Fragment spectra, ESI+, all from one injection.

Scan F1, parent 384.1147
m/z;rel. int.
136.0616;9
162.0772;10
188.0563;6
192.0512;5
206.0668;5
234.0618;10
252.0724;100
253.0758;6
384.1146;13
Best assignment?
Neutral formula C14H17N5O8 ([M+H]+); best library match S-N6-succinyladenosine, SMILES O=C(O)CC(Nc1ncnc2c1ncn2C1OC(CO)C(O)C1O)C(=O)O. Belongs to Purine nucleosides. Observed at 34 s.

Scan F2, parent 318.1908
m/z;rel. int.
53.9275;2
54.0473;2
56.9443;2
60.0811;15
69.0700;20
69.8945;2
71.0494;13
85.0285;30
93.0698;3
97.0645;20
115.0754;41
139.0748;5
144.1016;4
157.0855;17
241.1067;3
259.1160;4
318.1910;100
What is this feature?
[M+H]+ of CAR 8:1;O2, C15H27NO6 (rule-based lipid annotation). Observed at 36 s.

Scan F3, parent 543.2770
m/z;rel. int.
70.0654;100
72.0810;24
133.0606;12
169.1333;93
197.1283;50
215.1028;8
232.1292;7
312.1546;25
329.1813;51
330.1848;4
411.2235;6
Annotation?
C23H39N6O9+; most likely C23H38N6O9 as [M+H]+. No structure assigned. Class: Polypeptides. Observed at 40 s.
Chance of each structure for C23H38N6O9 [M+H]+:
CC(C)C(N)C(=O)NC(CC(=O)O)C(=O)N1CCCC1C(=O)NC(C(=O)NC(CC(N)=O)C(=O)O)C(C)C (in silico) (0.20)
none of these (0.80)

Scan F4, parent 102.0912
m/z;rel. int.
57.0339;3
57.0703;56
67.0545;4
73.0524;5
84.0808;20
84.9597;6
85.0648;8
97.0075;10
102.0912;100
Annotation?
The ion is C5H12NO+. Possibly formed in the source. Observed at 42 s.

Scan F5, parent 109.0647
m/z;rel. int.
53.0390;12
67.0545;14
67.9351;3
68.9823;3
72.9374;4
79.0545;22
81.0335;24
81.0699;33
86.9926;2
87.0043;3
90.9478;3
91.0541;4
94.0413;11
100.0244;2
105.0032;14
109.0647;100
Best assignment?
C7H9O+; most likely C7H8O as [M+H]+. No structure assigned. Observed at 45 s.

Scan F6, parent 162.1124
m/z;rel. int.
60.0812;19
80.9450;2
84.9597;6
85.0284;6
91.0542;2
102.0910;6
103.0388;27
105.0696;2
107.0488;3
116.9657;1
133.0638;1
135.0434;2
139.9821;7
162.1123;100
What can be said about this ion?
The ion is C7H16NO3+. Observed at 46 s.

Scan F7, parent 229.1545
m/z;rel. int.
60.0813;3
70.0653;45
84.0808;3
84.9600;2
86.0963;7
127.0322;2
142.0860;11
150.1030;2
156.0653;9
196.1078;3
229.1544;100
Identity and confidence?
The ion is C11H21N2O3+. Observed at 47 s.

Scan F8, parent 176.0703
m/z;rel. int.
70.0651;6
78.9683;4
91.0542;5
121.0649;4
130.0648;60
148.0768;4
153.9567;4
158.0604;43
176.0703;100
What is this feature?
C10H10NO2+; most likely C10H9NO2 as [M+H]+. No structure assigned. Observed at 48 s.

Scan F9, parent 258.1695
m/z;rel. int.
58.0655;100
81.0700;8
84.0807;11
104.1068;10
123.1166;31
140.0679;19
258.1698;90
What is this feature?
C13H24NO4+; most likely C13H23NO4 as [M+H]+. No structure assigned. Observed at 49 s.
Chance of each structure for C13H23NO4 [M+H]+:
4-oxo-4-(2,2,6,6-tetramethylpiperidin-4-yl)oxybutanoic acid, CC1(C)CC(OC(=O)CCC(=O)O)CC(C)(C)N1 (0.39)
COC(=O)CC(=O)OC1CC(C)(C)NC(C)(C)C1 (0.07)
none of these (0.54)

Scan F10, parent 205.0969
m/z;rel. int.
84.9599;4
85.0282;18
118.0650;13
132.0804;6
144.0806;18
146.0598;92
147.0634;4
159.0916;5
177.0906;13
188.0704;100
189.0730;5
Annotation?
[M+H]+ of Tryptophan (C11H12N2O2); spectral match. NC(Cc1c[nH]c2ccccc12)C(=O)O Alternative with the same formula: O=C(O)CNCc1c[nH]c2ccccc12. Compound class: Indoles and derivatives. Observed at 52 s.

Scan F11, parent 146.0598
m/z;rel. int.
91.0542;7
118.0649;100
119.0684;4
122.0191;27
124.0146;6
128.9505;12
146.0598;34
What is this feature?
The ion is C9H8NO+. Possibly formed in the source. Observed at 52 s.

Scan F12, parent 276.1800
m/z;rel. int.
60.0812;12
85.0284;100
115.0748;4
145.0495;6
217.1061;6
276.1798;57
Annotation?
Level 3: CAR 6:0;O | C13H25NO5 | [M+H]+. Observed at 60 s.

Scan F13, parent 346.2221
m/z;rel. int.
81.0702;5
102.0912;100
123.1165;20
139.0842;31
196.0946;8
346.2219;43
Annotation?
C17H32NO6+; most likely C17H31NO6 as [M+H]+. No structure assigned. Observed at 62 s.
Chance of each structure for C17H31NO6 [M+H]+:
CC1(C)CC(OC(=O)CCC(=O)OCCO)CC(C)(C)N1CCO (in silico) (0.16)
CC1(C)CC(OCCOC(=O)CCC(=O)O)CC(C)(C)N1CCO (in silico) (0.05)
none of these (0.79)

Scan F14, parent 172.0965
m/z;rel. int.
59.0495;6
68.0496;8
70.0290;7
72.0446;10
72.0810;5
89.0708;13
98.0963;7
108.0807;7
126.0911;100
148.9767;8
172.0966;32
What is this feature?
The ion is C8H14NO3+. Observed at 88 s.

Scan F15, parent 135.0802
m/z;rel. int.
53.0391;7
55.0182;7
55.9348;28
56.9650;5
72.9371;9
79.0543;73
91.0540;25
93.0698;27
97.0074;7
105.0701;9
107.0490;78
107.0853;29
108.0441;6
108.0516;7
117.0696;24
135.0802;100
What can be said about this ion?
The ion is C9H11O+. Observed at 110 s.

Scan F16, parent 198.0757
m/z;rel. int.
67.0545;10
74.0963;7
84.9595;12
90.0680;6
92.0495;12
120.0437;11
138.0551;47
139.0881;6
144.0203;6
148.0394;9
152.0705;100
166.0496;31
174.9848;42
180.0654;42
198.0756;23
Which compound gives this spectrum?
C9H12NO4+; most likely C9H11NO4 as [M+H]+. No structure assigned. Observed at 111 s.

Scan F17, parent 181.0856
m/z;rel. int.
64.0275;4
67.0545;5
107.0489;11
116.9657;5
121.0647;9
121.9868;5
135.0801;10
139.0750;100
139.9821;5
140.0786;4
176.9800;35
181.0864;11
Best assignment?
C10H13O3+; most likely C10H12O3 as [M+H]+. No structure assigned. Observed at 112 s.
Chance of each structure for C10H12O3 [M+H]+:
COc1ccc(C(C)=O)cc1OC (0.05)
Anisyl acetate, COc1ccc(COC(C)=O)cc1 (0.05)
none of these (0.90)

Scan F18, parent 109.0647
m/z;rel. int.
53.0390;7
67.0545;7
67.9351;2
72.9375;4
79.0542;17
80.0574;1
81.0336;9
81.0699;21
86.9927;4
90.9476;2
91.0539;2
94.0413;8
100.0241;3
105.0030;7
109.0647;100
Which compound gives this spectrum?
C7H9O+; most likely C7H8O as [M+H]+. No structure assigned. Observed at 113 s.

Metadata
Organism: Mus musculus
MS platform: Q Exactive
Preparation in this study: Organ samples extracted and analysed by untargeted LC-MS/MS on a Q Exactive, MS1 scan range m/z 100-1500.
Sex: female
Dataset: ABX 3D Mouse Plates 22-28
